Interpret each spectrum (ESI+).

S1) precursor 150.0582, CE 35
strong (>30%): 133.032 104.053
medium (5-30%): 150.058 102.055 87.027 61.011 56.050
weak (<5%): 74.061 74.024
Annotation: Main product ions: 133.032 C5H9O2S+, 104.053 C4H10NS+, 102.055 C4H8NO2+, 56.050 C3H6N+. Putatively Methionine (C5H11NO2S, [M+H]+): CSCCC(N)C(=O)O Isomers are not excluded. Belongs to Organic acids and derivatives > Carboxylic acids and derivatives. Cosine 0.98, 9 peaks. RT 5.4 min.

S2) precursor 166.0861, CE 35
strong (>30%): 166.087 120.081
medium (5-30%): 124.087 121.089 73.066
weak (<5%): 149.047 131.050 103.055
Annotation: Main product ions: 131.050 C9H7O+, 120.081 C8H10N+, 73.066 C4H9O+. Best structure, with high confidence: Phenylalanine, NC(Cc1ccccc1)C(=O)O (C9H11NO2, [M+H]+). Class: Carboxylic acids and derivatives. Estimated probability 0.90. RT 5.4 min.
Candidates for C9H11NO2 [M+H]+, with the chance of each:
- Phenylalanine, NC(Cc1ccccc1)C(=O)O, p=0.90
- none of these, p=0.10

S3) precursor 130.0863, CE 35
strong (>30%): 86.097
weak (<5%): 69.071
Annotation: Assigned ions: 86.097 C5H12N+, 69.071 C5H9+. Composition C6H12NO2+; not identified further. Estimated probability 1.00. RT 5.5 min.

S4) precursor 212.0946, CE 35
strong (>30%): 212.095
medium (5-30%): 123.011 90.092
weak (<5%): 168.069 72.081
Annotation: Assigned ions: 168.069 C5H14NO3S+, 123.011 C3H7O3S+, 90.092 C4H12NO+. Composition C7H18NO4S+; not identified further. Class: Organic sulfonic acids and derivatives. Estimated probability 1.00. RT 5.6 min.
Candidates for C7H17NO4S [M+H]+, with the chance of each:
- C[N+](C)(CCO)CCCS(=O)(=O)[O-], p=0.30
- none of these, p=0.70

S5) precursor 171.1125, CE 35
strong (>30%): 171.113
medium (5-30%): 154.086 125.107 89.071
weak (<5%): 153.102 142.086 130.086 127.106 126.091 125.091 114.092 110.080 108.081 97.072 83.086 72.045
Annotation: Peaks explained: 154.086 C8H12NO2+, 142.086 C7H12NO2+, 126.091 C7H12NO+, 125.107 C7H13N2+, 114.092 C6H12NO+, 89.071 C3H9N2O+. Composition C8H15N2O2+; not identified further. Estimated probability 0.99. RT 5.6 min.
Candidates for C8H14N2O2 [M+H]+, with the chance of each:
- 1,5-diazecane-2,6-dione, O=C1CCCCNC(=O)CCN1, p=0.10
- none of these, p=0.90

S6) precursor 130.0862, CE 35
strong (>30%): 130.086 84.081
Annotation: Ion C6H12NO2+, likely [M+H]+ of C6H11NO2; structure open. Class: Carboxylic acids and derivatives. Estimated probability 0.97. RT 5.9 min.

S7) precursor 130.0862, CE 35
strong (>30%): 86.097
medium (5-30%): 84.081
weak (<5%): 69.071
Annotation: Main product ions: 86.097 C5H12N+, 84.081 C5H10N+, 69.071 C5H9+. Composition C6H12NO2+; not identified further. Estimated probability 1.00. RT 5.9 min.

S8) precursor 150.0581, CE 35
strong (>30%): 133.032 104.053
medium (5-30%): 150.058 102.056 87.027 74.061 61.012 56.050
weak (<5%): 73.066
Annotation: The precursor loses H3N (ammonia) to 133.032, CH2O2 (formic acid (or H2O + CO)) to 104.053, CH4S (methanethiol) to 102.056. Neutral formula C5H11NO2S ([M+H]+); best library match Methionine, SMILES CSCCC(N)C(=O)O. Class: Organic acids and derivatives > Carboxylic acids and derivatives. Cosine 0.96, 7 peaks. RT 5.9 min.

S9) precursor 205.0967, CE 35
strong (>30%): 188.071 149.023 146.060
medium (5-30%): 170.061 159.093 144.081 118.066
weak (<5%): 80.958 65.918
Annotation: The precursor loses H3N (ammonia) to 188.071. Putatively Tryptophan (C11H12N2O2, [M+H]+): NC(Cc1c[nH]c2ccccc12)C(=O)O Ambiguous: O=C(O)CNCc1c[nH]c2ccccc12 fits too. Class: Organoheterocyclic compounds / Indoles and derivatives. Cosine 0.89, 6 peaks. RT 6.0 min.

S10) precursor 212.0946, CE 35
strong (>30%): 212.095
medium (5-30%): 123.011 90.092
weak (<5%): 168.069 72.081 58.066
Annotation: Peaks explained: 123.011 C3H7O3S+, 90.092 C4H12NO+. Composition C7H18NO4S+; not identified further. Class: Organic sulfonic acids and derivatives. Estimated probability 1.00. RT 6.0 min.

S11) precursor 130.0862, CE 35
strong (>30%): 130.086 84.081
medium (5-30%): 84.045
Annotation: Fragment formulas: 84.081 C5H10N+, 84.045 C4H6NO+. Ion C6H12NO2+, likely [M+H]+ of C6H11NO2; structure open. Class: Carboxylic acids and derivatives. Estimated probability 0.97. RT 6.2 min.
Candidates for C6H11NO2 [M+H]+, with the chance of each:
- Pipecolic acid, O=C(O)C1CCCCN1, p=0.13
- none of these, p=0.87

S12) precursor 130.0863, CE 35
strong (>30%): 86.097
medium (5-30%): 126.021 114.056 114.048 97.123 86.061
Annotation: Fragment formulas: 114.056 C5H8NO2+, 86.097 C5H12N+, 86.061 C4H8NO+. Composition C6H12NO2+; not identified further. Estimated probability 1.00. RT 6.3 min.

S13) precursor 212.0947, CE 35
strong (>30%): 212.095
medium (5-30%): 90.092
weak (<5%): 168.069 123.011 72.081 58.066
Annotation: Fragments: 168.069 C5H14NO3S+, 123.011 C3H7O3S+, 90.092 C4H12NO+, 72.081 C4H10N+. Composition C7H18NO4S+; not identified further. Class: Organic sulfonic acids and derivatives. Estimated probability 1.00. RT 6.4 min.

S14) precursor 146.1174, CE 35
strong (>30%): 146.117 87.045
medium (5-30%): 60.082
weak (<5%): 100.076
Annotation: Fragment formulas: 87.045 C4H7O2+, 60.082 C3H10N+. Composition C7H16NO2+; not identified further. Estimated probability 1.00. RT 6.5 min.
Candidates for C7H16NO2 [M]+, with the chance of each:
- Acetylcholine, CC(=O)OCC[N+](C)(C)C, p=0.41
- Deoxycarnitine, C[N+](C)(C)CCCC(=O)O, p=0.13
- none of these, p=0.46

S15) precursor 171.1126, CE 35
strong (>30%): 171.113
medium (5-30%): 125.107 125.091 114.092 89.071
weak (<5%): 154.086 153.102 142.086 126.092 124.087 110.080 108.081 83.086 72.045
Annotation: Peaks explained: 154.086 C8H12NO2+, 125.107 C7H13N2+, 114.092 C6H12NO+, 89.071 C3H9N2O+. Composition C8H15N2O2+; not identified further. Estimated probability 0.99. RT 6.5 min.
Candidates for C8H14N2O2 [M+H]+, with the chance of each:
- 1,5-diazecane-2,6-dione, O=C1CCCCNC(=O)CCN1, p=0.10
- none of these, p=0.90

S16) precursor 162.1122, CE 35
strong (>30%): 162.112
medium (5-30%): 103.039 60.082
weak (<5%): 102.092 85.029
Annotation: Fragments: 103.039 C4H7O3+, 102.092 C5H12NO+, 85.029 C4H5O2+, 60.082 C3H10N+. Composition C7H16NO3+; not identified further. Estimated probability 1.00. RT 6.7 min.

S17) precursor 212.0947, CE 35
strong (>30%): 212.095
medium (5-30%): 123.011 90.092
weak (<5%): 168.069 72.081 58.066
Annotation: Peaks explained: 123.011 C3H7O3S+, 90.092 C4H12NO+. Composition C7H18NO4S+; not identified further. Class: Organic sulfonic acids and derivatives. Estimated probability 1.00. RT 6.8 min.

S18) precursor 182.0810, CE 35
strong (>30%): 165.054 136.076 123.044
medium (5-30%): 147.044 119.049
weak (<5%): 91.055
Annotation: Losses: H3N (ammonia) to 165.054, CH2O2 (formic acid (or H2O + CO)) to 136.076. Marker ions: 136.076 tyrosine immonium, 91.055 benzyl/tropylium. Tyrosine, C9H11NO3, [M+H]+, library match (level 2). SMILES NC(Cc1ccc(O)cc1)C(=O)O. Compound class: Organic acids and derivatives > Carboxylic acids and derivatives. RT 6.8 min.

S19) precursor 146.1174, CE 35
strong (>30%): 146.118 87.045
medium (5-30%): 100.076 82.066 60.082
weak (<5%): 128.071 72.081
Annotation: Peaks explained: 100.076 C5H10NO+, 87.045 C4H7O2+. Composition C7H16NO2+; not identified further. Class: Carboxylic acids and derivatives. Estimated probability 1.00. RT 6.9 min.

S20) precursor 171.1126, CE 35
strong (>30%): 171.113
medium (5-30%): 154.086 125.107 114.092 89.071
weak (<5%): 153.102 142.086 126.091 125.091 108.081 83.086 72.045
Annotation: Fragment formulas: 154.086 C8H12NO2+, 125.107 C7H13N2+, 89.071 C3H9N2O+. Composition C8H15N2O2+; not identified further. Estimated probability 0.99. RT 7.0 min.
Candidates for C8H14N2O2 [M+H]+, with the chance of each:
- 1,5-diazecane-2,6-dione, O=C1CCCCNC(=O)CCN1, p=0.10
- none of these, p=0.90

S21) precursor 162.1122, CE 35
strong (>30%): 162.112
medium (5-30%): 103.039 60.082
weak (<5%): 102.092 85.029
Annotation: Main product ions: 103.039 C4H7O3+, 102.092 C5H12NO+, 85.029 C4H5O2+, 60.082 C3H10N+. Composition C7H16NO3+; not identified further. Estimated probability 1.00. RT 7.1 min.

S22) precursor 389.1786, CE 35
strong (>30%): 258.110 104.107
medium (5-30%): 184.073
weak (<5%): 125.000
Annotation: Unknown. RT 7.2 min.

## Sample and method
Sample origin: Mus musculus
Acquired on: Thermo Q Exactive Orbitrap
Preparation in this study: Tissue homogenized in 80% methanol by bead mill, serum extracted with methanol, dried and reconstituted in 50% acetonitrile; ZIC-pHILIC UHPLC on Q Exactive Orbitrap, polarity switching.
Material: fetal brain
Time: embryonic day 18
Genotype: wild type dam
Health: normal pregnancy (euglycemic)
Treatment: 13C-glucose infusion of dam for 3 hours
Dataset: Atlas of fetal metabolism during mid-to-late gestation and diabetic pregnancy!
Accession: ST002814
